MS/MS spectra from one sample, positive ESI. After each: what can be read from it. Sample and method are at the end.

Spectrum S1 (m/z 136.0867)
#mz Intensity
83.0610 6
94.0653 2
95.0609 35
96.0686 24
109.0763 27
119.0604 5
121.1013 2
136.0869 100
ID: The ion is C7H10N3+. RT = 10.2 min.
Fragment ions: m/z 136.0869 precursor; m/z 119.0604 C7H7N2+; m/z 109.0763 C6H9N2+; m/z 95.0609 C5H7N2+; m/z 94.0653 C6H8N+; m/z 83.0610 C4H7N2+

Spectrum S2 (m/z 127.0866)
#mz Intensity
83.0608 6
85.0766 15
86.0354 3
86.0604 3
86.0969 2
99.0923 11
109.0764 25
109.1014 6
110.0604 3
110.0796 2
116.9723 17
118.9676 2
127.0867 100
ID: The ion is C6H11N2O+. RT = 11.6 min.
Fragment ions: m/z 127.0867 precursor; m/z 110.0604 C6H8NO+; m/z 109.0764 C6H9N2+; m/z 99.0923 C5H11N2+; m/z 86.0604 C4H8NO+; m/z 85.0766 C4H9N2+; m/z 83.0608 C4H7N2+

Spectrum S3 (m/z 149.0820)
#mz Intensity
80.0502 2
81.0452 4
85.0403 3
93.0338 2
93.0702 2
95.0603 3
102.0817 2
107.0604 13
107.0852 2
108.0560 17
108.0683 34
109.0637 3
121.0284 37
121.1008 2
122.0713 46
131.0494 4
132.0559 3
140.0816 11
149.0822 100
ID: The ion is C7H9N4+. RT = 10.2 min.
Fragment ions: m/z 149.0822 precursor; m/z 132.0559 C7H6N3+; m/z 122.0713 C6H8N3+; m/z 108.0683 C6H8N2+•; m/z 108.0560 C5H6N3+; m/z 107.0604 C6H7N2+; m/z 95.0603 C5H7N2+; m/z 81.0452 C4H5N2+; m/z 80.0502 C5H6N+

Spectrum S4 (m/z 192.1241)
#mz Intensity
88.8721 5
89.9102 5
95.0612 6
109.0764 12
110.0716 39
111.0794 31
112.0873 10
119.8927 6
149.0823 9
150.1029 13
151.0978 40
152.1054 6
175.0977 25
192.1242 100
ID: The ion is C9H14N5+. RT = 10.7 min.
Fragment ions: m/z 192.1242 precursor; m/z 175.0977 C9H11N4+; m/z 152.1054 C7H12N4+•; m/z 151.0978 C7H11N4+; m/z 150.1029 C8H12N3+; m/z 149.0823 C7H9N4+; m/z 112.0873 C5H10N3+; m/z 110.0716 C5H8N3+; m/z 109.0764 C6H9N2+; m/z 95.0612 C5H7N2+

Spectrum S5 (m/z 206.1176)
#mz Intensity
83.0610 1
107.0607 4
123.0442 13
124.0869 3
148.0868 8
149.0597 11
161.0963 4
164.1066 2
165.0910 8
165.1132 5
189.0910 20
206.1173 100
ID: The ion is C12H16NO2+. RT = 11.6 min.
Fragment ions: m/z 206.1173 precursor; m/z 189.0910 C12H13O2+; m/z 165.0910 C10H13O2+; m/z 164.1066 C10H14NO+; m/z 161.0963 C11H13O+; m/z 149.0597 C9H9O2+; m/z 123.0442 C7H7O2+

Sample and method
Organism: Streptomyces albus
MS platform: Q Exactive
Preparation in this study: Grown on ISP2 agar for 6 days; extracted with butanol or methanol; analysed on a Q Exactive.
Time: 6 days
Medium: ISP2 agar
Strain: ATCC 21838
Study: Streptomyces albus ATCC 21838
Accession: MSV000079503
